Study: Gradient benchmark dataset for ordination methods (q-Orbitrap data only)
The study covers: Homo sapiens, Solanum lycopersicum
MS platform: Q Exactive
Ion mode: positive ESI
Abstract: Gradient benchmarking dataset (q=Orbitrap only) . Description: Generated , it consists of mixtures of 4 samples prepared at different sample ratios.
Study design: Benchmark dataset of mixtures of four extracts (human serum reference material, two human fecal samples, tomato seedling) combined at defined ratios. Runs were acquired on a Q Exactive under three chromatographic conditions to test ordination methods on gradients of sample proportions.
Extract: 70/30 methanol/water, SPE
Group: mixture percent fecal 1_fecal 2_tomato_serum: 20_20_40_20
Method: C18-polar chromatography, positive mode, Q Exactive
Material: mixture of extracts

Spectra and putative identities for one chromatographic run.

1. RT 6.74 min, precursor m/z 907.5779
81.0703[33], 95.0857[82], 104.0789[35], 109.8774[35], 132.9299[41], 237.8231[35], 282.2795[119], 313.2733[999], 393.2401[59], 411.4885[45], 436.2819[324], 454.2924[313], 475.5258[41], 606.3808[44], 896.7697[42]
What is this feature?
The ion is C42H89N2O14P2+. Likely class: Glycerophospholipids.
Peaks:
- 95.0857 C7H11+
- 282.2795 C18H36NO+
- 313.2733 C19H37O3+
- 393.2401 C19H38O6P+
- 436.2819 C21H43NO6P+
- 454.2924 C21H45NO7P+

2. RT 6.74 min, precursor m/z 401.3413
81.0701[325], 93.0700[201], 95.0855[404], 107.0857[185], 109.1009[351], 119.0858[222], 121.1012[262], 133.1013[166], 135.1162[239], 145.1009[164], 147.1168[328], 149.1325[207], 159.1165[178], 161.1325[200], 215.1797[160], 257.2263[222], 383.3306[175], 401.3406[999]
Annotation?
The ion is C27H45O2+. Likely class: Steroids and steroid derivatives.
Candidates, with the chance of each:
- CC(CO)CCC(=O)C(C)C1C(O)CC2C3CCC4CCCCC4(C)C3CCC21C as [M+H-H2O]+: 0.09
- CC(CCCC(CO)CO)C1CCC2C3CCC4CC(O)CCC4(C)C3CC(O)C12C as [M+H-2H2O]+ (in silico): 0.05
- not listed: 0.86
Peaks:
- 81.0701 C6H9+
- 93.0700 C7H9+
- 95.0855 C7H11+
- 107.0857 C8H11+
- 109.1009 C8H13+
- 119.0858 C9H11+
- 133.1013 C10H13+
- 145.1009 C11H13+
- 147.1168 C11H15+
- 149.1325 C11H17+
- 159.1165 C12H15+
- 161.1325 C12H17+
- 215.1797 C16H23+
- 257.2263 C19H29+
- 383.3306 C27H43O+ (H2O lost)
- 401.3406 precursor

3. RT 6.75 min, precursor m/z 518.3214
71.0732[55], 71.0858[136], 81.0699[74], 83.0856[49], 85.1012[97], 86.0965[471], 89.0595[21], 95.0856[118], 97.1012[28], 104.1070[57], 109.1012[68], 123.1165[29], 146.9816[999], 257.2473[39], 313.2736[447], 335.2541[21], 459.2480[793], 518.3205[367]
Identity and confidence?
[M+Na]+ of LPC 16:0, C24H50NO7P.
Peaks:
- 71.0858 C5H11+
- 81.0699 C6H9+
- 83.0856 C6H11+
- 85.1012 C6H13+
- 86.0965 C5H12N+
- 95.0856 C7H11+
- 104.1070 C5H14NO+
- 109.1012 C8H13+
- 146.9816 C2H5NaO4P+
- 313.2736 C19H37O3+
- 459.2480 C21H41NaO7P+ (C3H9N lost)
- 518.3205 precursor

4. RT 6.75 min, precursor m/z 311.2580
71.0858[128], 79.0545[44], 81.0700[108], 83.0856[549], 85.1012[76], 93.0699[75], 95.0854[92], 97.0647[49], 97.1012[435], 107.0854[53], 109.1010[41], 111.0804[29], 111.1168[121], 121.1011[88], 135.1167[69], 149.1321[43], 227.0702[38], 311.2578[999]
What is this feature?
The ion is C19H35O3+. Likely class: Glycerolipids.
Peaks:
- 71.0858 C5H11+
- 79.0545 C6H7+
- 81.0700 C6H9+
- 83.0856 C6H11+
- 85.1012 C6H13+
- 93.0699 C7H9+
- 95.0854 C7H11+
- 97.0647 C6H9O+
- 97.1012 C7H13+
- 107.0854 C8H11+
- 109.1010 C8H13+
- 111.0804 C7H11O+
- 111.1168 C8H15+
- 149.1321 C11H17+
- 311.2578 precursor

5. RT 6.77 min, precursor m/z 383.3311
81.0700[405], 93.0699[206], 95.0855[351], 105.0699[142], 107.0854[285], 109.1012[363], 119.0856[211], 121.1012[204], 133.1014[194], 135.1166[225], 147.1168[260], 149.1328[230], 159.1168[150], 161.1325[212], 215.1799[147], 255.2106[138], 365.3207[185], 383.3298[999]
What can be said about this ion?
The ion is C27H43O+. Co-elutes with 2, which gives this ion as a fragment: possibly formed in the source.
Peaks:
- 81.0700 C6H9+
- 93.0699 C7H9+
- 95.0855 C7H11+
- 105.0699 C8H9+
- 107.0854 C8H11+
- 109.1012 C8H13+
- 119.0856 C9H11+
- 133.1014 C10H13+
- 147.1168 C11H15+
- 149.1328 C11H17+
- 159.1168 C12H15+
- 161.1325 C12H17+
- 215.1799 C16H23+
- 255.2106 C19H27+
- 365.3207 C27H41+ (H2O lost)
- 383.3298 precursor

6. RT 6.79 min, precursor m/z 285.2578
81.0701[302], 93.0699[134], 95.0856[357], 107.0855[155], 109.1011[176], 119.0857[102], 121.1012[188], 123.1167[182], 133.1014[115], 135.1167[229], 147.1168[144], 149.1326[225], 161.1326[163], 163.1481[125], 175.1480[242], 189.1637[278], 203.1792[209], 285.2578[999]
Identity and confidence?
The ion is C21H33+. Likely class: Steroids and steroid derivatives.
Candidates, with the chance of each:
- pregnanediol, CC(O)C1CCC2C3CCC4CC(O)CCC4(C)C3CCC12C as [M+H-2H2O]+: 0.26
- 5alpha-pregnene-3beta-ol, C=CC1CCC2C3CCC4CC(O)CCC4(C)C3CCC12C as [M+H-H2O]+: 0.04
- not listed: 0.70
Peaks:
- 81.0701 C6H9+
- 93.0699 C7H9+
- 95.0856 C7H11+
- 107.0855 C8H11+
- 109.1011 C8H13+
- 119.0857 C9H11+
- 123.1167 C9H15+
- 133.1014 C10H13+
- 147.1168 C11H15+
- 149.1326 C11H17+
- 161.1326 C12H17+
- 163.1481 C12H19+
- 175.1480 C13H19+
- 189.1637 C14H21+ (C7H12 lost)
- 203.1792 C15H23+ (C6H10 lost)
- 285.2578 precursor

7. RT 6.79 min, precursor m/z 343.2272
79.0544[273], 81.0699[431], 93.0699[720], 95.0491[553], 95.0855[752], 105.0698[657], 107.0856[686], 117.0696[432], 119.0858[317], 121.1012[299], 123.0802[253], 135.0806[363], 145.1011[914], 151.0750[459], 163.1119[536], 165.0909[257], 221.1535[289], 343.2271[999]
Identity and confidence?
The ion is C22H31O3+.
Peaks:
- 79.0544 C6H7+
- 81.0699 C6H9+
- 93.0699 C7H9+
- 95.0491 C6H7O+
- 95.0855 C7H11+
- 105.0698 C8H9+
- 107.0856 C8H11+
- 117.0696 C9H9+
- 119.0858 C9H11+
- 123.0802 C8H11O+
- 135.0806 C9H11O+
- 145.1011 C11H13+
- 151.0750 C9H11O2+
- 163.1119 C11H15O+
- 165.0909 C10H13O2+
- 221.1535 C14H21O2+
- 343.2271 precursor

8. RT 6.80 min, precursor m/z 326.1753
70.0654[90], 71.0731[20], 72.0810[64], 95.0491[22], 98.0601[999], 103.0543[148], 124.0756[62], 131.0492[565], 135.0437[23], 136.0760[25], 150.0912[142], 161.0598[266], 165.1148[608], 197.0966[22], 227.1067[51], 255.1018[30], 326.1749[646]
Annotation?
The ion is C20H24NO3+. Likely class: Benzodioxoles.
Peaks:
- 70.0654 C4H8N+
- 72.0810 C4H10N+
- 98.0601 C5H8NO+
- 103.0543 C8H7+
- 124.0756 C7H10NO+
- 131.0492 C9H7O+
- 150.0912 C9H12NO+
- 161.0598 C10H9O2+
- 165.1148 C10H15NO+•
- 227.1067 C15H15O2+ (C5H9NO lost)
- 326.1749 precursor

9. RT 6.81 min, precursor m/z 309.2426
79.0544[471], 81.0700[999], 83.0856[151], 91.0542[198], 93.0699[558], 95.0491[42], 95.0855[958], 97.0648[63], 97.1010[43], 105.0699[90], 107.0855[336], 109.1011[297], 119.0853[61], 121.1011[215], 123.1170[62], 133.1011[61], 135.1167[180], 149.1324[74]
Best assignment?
The ion is C19H33O3+.
Candidates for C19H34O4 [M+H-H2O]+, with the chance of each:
- Avocadyne Acetate, C#CCCCCCCCCCCCC(O)CC(O)COC(C)=O: 0.11
- not listed: 0.89
Peaks:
- 79.0544 C6H7+
- 81.0700 C6H9+
- 83.0856 C6H11+
- 91.0542 C7H7+
- 93.0699 C7H9+
- 95.0491 C6H7O+
- 95.0855 C7H11+
- 97.0648 C6H9O+
- 97.1010 C7H13+
- 105.0699 C8H9+
- 107.0855 C8H11+
- 109.1011 C8H13+
- 119.0853 C9H11+
- 123.1170 C9H15+
- 133.1011 C10H13+
- 149.1324 C11H17+

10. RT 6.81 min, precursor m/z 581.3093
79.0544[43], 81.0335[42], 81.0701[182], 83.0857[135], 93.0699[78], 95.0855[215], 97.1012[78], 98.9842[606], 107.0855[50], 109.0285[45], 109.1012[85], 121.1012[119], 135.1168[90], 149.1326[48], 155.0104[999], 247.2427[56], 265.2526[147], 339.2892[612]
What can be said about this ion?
Likely formula C27H51O12P ([M+H-H2O]+, ion C27H50O11P+). Likely class: Glycerophospholipids.
Peaks:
- 79.0544 C6H7+
- 81.0335 C5H5O+
- 81.0701 C6H9+
- 83.0857 C6H11+
- 93.0699 C7H9+
- 95.0855 C7H11+
- 97.1012 C7H13+
- 98.9842 H4O4P+
- 107.0855 C8H11+
- 109.0285 C6H5O2+
- 109.1012 C8H13+
- 149.1326 C11H17+
- 155.0104 C3H8O5P+
- 247.2427 C18H31+
- 265.2526 C18H33O+
- 339.2892 C21H39O3+

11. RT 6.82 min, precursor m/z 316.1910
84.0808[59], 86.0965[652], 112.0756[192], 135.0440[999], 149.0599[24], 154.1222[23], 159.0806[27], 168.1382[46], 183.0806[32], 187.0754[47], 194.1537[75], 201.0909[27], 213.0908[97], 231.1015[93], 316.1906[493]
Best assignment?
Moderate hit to piperettine, O=C(CCCCC=Cc1ccc2c(c1)OCO2)N1CCCCC1; C19H25NO3 as [M+H]+. The formula is firmer than the structure. (Benzodioxoles).
Peaks:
- 84.0808 C5H10N+
- 86.0965 C5H12N+
- 112.0756 C6H10NO+
- 135.0440 C8H7O2+
- 187.0754 C12H11O2+
- 194.1537 C12H20NO+
- 213.0908 C14H13O2+
- 231.1015 C14H15O3+ (C5H11N lost)
- 316.1906 precursor

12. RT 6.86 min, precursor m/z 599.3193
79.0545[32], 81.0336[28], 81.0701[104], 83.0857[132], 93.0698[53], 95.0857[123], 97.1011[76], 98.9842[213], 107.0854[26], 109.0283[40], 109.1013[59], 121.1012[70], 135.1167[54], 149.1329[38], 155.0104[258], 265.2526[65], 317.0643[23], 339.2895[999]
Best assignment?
[M+H]+ of LPI 18:1, C27H51O12P.
Peaks:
- 81.0701 C6H9+
- 83.0857 C6H11+
- 93.0698 C7H9+
- 95.0857 C7H11+
- 97.1011 C7H13+
- 98.9842 H4O4P+
- 109.0283 C6H5O2+
- 109.1013 C8H13+
- 155.0104 C3H8O5P+
- 265.2526 C18H33O+
- 339.2895 C21H39O3+

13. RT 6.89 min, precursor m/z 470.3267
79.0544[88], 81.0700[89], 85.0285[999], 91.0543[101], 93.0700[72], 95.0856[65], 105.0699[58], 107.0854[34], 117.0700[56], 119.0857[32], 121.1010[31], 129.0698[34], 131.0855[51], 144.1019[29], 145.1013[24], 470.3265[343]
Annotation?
The ion is C29H44NO4+. Likely class: Fatty Acyls.
Peaks:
- 79.0544 C6H7+
- 81.0700 C6H9+
- 85.0285 C4H5O2+
- 91.0543 C7H7+
- 93.0700 C7H9+
- 95.0856 C7H11+
- 105.0699 C8H9+
- 117.0700 C9H9+
- 131.0855 C10H11+
- 470.3265 precursor

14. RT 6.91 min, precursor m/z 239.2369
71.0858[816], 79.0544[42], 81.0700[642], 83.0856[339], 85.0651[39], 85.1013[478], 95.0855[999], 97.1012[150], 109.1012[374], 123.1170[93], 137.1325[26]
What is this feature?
The ion is C16H31O+. Likely class: Fatty Acyls.
Peaks:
- 71.0858 C5H11+
- 79.0544 C6H7+
- 81.0700 C6H9+
- 83.0856 C6H11+
- 85.1013 C6H13+
- 95.0855 C7H11+
- 97.1012 C7H13+
- 109.1012 C8H13+
- 123.1170 C9H15+

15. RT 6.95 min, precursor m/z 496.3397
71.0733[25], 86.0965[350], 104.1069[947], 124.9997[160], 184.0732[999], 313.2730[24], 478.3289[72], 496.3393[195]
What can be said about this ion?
[M+H]+ of LPC 16:0, C24H50NO7P (rule-based lipid annotation). The spectrum gives chain length, not branching or attachment site.
Peaks:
- 86.0965 C5H12N+
- 104.1069 C5H14NO+
- 124.9997 C2H6O4P+
- 184.0732 C5H15NO4P+
- 478.3289 C24H49NO6P+ (H2O lost)
- 496.3393 precursor

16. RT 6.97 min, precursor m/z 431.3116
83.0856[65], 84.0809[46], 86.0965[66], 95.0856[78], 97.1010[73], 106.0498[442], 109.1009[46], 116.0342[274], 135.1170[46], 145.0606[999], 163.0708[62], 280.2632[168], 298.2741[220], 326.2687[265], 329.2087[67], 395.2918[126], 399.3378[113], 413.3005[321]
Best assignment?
Likely formula C22H42N2O6 ([M+H]+, ion C22H43N2O6+). Likely class: Carboxylic acids and derivatives.
Candidates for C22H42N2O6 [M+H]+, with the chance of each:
- N-3-hydroxy-13-methyl-hexadecanoyl glycyl-serine, CC(C)CCCCCCCCCCCC(O)CC(=O)NCC(=O)NC(CO)C(=O)O: 0.30
- CCCCCCCCCCCCCCC(O)CC(=O)NCC(=O)NC(CO)C(=O)O (in silico): 0.03
- CCCC(C)CCCCCCCCCC(O)CC(=O)NCC(=O)NC(CO)C(=O)O: 0.03
- not listed: 0.64
Peaks:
- 83.0856 C6H11+
- 84.0809 C5H10N+
- 86.0965 C5H12N+
- 95.0856 C7H11+
- 97.1010 C7H13+
- 106.0498 C3H8NO3+
- 109.1009 C8H13+
- 116.0342 C4H6NO3+
- 145.0606 C5H9N2O3+
- 163.0708 C5H11N2O4+
- 280.2632 C18H34NO+
- 298.2741 C18H36NO2+
- 326.2687 C19H36NO3+
- 395.2918 C22H39N2O4+ (2 H2O lost)
- 413.3005 C22H41N2O5+ (H2O lost)

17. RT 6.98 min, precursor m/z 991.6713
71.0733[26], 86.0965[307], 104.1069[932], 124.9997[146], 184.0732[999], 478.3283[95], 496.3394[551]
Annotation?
The ion is C48H101N2O14P2+. Likely class: Glycerophospholipids.
Peaks:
- 86.0965 C5H12N+
- 104.1069 C5H14NO+
- 124.9997 C2H6O4P+
- 184.0732 C5H15NO4P+
- 478.3283 C24H49NO6P+
- 496.3394 C24H51NO7P+

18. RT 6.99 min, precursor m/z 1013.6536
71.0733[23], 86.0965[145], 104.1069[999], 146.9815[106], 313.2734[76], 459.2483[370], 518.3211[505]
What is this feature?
The ion is C48H100N2NaO14P2+. Likely class: Glycerophospholipids.
Peaks:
- 86.0965 C5H12N+
- 104.1069 C5H14NO+
- 146.9815 C2H5NaO4P+
- 518.3211 C24H50NNaO7P+

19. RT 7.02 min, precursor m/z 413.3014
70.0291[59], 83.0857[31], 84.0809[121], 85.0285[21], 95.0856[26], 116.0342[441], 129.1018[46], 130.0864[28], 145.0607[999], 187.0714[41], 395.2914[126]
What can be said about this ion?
The ion is C22H41N2O5+. Likely class: Carboxylic acids and derivatives.
Peaks:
- 70.0291 C3H4NO+
- 84.0809 C5H10N+
- 116.0342 C4H6NO3+
- 129.1018 C6H13N2O+
- 145.0607 C5H9N2O3+
- 187.0714 C7H11N2O4+
- 395.2914 C22H39N2O4+ (H2O lost)

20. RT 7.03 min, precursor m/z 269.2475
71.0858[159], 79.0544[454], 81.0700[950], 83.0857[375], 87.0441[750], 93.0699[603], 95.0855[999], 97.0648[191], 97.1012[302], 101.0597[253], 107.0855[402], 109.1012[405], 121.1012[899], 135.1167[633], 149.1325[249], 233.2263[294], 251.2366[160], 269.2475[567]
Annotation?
The ion is C17H33O2+.
Peaks:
- 71.0858 C5H11+
- 79.0544 C6H7+
- 81.0700 C6H9+
- 83.0857 C6H11+
- 87.0441 C4H7O2+
- 93.0699 C7H9+
- 95.0855 C7H11+
- 97.0648 C6H9O+
- 97.1012 C7H13+
- 101.0597 C5H9O2+
- 107.0855 C8H11+
- 109.1012 C8H13+
- 233.2263 C17H29+ (2 H2O lost)
- 251.2366 C17H31O+ (H2O lost)
- 269.2475 precursor

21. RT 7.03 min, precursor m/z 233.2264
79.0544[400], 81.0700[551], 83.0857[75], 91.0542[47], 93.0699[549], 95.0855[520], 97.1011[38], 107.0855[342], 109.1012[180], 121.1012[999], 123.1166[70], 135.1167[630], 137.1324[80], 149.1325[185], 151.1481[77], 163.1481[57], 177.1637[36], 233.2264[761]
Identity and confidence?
The ion is C17H29+.
Peaks:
- 79.0544 C6H7+
- 81.0700 C6H9+
- 83.0857 C6H11+
- 91.0542 C7H7+
- 93.0699 C7H9+
- 95.0855 C7H11+
- 107.0855 C8H11+
- 109.1012 C8H13+
- 123.1166 C9H15+
- 137.1324 C10H17+ (C7H12 lost)
- 149.1325 C11H17+ (C6H12 lost)
- 151.1481 C11H19+ (C6H10 lost)
- 163.1481 C12H19+ (C5H10 lost)
- 233.2264 precursor

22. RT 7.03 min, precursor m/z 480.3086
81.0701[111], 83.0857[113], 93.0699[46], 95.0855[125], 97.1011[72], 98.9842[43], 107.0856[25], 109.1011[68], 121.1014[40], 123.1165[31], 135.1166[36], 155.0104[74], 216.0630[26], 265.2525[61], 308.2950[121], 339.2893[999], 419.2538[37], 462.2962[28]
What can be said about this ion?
Level 3: LPE 18:1 | C23H46NO7P | [M+H]+. Double-bond position and branching are not determined.
Peaks:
- 81.0701 C6H9+
- 83.0857 C6H11+
- 93.0699 C7H9+
- 95.0855 C7H11+
- 97.1011 C7H13+
- 98.9842 H4O4P+
- 109.1011 C8H13+
- 155.0104 C3H8O5P+
- 265.2525 C18H33O+
- 308.2950 C20H38NO+
- 339.2893 C21H39O3+

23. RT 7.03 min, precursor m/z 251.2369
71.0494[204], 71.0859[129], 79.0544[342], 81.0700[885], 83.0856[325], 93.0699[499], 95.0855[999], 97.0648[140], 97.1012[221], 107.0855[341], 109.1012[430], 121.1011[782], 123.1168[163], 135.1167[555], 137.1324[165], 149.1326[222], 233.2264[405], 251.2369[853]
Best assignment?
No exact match. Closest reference: FA 14:1 ([M+H-H2O]+ 209.1900), shifted by +42.0470 (+C3H6). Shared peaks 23, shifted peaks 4. Ion formula C17H31O+. Most simply C3H6 more (longer chain), position undetermined. The formula is firmer than the structure. Possibly an in-source product of 20.
Peaks:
- 79.0544 C6H7+
- 81.0700 C6H9+
- 83.0856 C6H11+
- 93.0699 C7H9+
- 95.0855 C7H11+
- 97.0648 C6H9O+
- 97.1012 C7H13+
- 107.0855 C8H11+
- 109.1012 C8H13+
- 123.1168 C9H15+
- 137.1324 C10H17+
- 149.1326 C11H17+
- 233.2264 C17H29+ (H2O lost)
- 251.2369 precursor

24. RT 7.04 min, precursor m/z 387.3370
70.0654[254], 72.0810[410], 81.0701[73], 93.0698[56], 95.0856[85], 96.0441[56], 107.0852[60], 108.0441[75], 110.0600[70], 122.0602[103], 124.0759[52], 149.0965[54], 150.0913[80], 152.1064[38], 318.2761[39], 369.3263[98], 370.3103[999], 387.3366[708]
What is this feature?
The ion is C25H43N2O+.
Peaks:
- 70.0654 C4H8N+
- 72.0810 C4H10N+
- 81.0701 C6H9+
- 93.0698 C7H9+
- 95.0856 C7H11+
- 96.0441 C5H6NO+
- 107.0852 C8H11+
- 108.0441 C6H6NO+
- 110.0600 C6H8NO+
- 122.0602 C7H8NO+
- 124.0759 C7H10NO+
- 149.0965 C10H13O+
- 150.0913 C9H12NO+
- 369.3263 C25H41N2+ (H2O lost)
- 370.3103 C25H40NO+ (NH3 lost)
- 387.3366 precursor

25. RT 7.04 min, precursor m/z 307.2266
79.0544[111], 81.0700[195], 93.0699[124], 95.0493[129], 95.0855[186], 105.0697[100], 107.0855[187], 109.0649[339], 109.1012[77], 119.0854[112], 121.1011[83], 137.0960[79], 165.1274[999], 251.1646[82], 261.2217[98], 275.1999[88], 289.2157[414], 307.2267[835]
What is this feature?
The ion is C19H31O3+.
Candidates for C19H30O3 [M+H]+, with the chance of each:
- 9-(3-methyl-5-pentylfuran-2-yl)non-8-enoic acid, CCCCCc1cc(C)c(C=CCCCCCCC(=O)O)o1: 0.17
- not listed: 0.83
Peaks:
- 79.0544 C6H7+
- 81.0700 C6H9+
- 93.0699 C7H9+
- 95.0493 C6H7O+
- 95.0855 C7H11+
- 105.0697 C8H9+
- 107.0855 C8H11+
- 109.0649 C7H9O+
- 109.1012 C8H13+
- 119.0854 C9H11+
- 137.0960 C9H13O+
- 165.1274 C11H17O+
- 251.1646 C15H23O3+ (C4H8 lost)
- 261.2217 C18H29O+ (CH2O2 lost)
- 275.1999 C18H27O2+ (CH4O lost)
- 289.2157 C19H29O2+ (H2O lost)
- 307.2267 precursor

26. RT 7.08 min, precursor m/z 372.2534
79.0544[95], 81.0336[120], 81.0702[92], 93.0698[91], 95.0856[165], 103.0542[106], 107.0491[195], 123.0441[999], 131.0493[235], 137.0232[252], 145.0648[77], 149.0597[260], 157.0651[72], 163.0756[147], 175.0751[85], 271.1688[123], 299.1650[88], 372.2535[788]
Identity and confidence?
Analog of guineensine (CC(C)CNC(=O)C=CC=CCCCCCCC=Cc1ccc2c(c1)OCO2); mass difference -12.0000, -C. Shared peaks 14, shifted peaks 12. Ion C23H34NO3+, neutral C23H33NO3. The formula is firmer than the structure.
Peaks:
- 79.0544 C6H7+
- 81.0336 C5H5O+
- 81.0702 C6H9+
- 93.0698 C7H9+
- 95.0856 C7H11+
- 103.0542 C8H7+
- 107.0491 C7H7O+
- 123.0441 C7H7O2+
- 131.0493 C9H7O+
- 145.0648 C10H9O+
- 149.0597 C9H9O2+
- 163.0756 C10H11O2+
- 175.0751 C11H11O2+
- 271.1688 C18H23O2+
- 299.1650 C19H23O3+ (C4H11N lost)
- 372.2535 precursor

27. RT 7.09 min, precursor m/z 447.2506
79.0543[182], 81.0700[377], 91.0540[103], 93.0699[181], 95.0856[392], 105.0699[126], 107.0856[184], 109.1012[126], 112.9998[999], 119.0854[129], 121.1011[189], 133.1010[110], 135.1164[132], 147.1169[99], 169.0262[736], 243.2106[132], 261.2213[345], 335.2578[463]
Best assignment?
Likely formula C22H39O7P ([M+H]+, ion C22H40O7P+). Likely class: Glycerophospholipids.
Candidates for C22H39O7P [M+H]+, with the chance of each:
- CCC=CCC=CCC=CCCCCCCCC(=O)OCC(O)COP(=O)(O)OC (in silico): 0.11
- CCC=CCC=CCC=CCCCCCCCC(=O)OC(CO)COP(=O)(O)OC (in silico): 0.04
- not listed: 0.85
Peaks:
- 79.0543 C6H7+
- 81.0700 C6H9+
- 91.0540 C7H7+
- 93.0699 C7H9+
- 95.0856 C7H11+
- 105.0699 C8H9+
- 107.0856 C8H11+
- 109.1012 C8H13+
- 112.9998 CH6O4P+
- 119.0854 C9H11+
- 133.1010 C10H13+
- 147.1169 C11H15+
- 169.0262 C4H10O5P+
- 243.2106 C18H27+
- 261.2213 C18H29O+
- 335.2578 C21H35O3+

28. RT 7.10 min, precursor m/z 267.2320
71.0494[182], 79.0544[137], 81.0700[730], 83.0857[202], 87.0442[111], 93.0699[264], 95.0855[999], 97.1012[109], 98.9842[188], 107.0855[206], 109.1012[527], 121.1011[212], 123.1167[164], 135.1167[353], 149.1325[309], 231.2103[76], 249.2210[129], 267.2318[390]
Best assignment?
The ion is C17H31O2+.
Peaks:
- 71.0494 C4H7O+
- 79.0544 C6H7+
- 81.0700 C6H9+
- 83.0857 C6H11+
- 87.0442 C4H7O2+
- 93.0699 C7H9+
- 95.0855 C7H11+
- 97.1012 C7H13+
- 107.0855 C8H11+
- 109.1012 C8H13+
- 123.1167 C9H15+
- 149.1325 C11H17+
- 231.2103 C17H27+ (2 H2O lost)
- 249.2210 C17H29O+ (H2O lost)
- 267.2318 precursor

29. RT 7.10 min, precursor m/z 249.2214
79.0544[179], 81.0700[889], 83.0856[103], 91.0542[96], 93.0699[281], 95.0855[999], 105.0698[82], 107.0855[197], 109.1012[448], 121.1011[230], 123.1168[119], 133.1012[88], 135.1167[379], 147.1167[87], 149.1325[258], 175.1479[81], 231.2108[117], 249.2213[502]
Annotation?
The ion is C17H29O+.
Peaks:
- 79.0544 C6H7+
- 81.0700 C6H9+
- 83.0856 C6H11+
- 91.0542 C7H7+
- 93.0699 C7H9+
- 95.0855 C7H11+
- 105.0698 C8H9+
- 107.0855 C8H11+
- 109.1012 C8H13+
- 123.1168 C9H15+
- 133.1012 C10H13+
- 147.1167 C11H15+
- 149.1325 C11H17+
- 175.1479 C13H19+ (C4H10O lost)
- 231.2108 C17H27+ (H2O lost)
- 249.2213 precursor
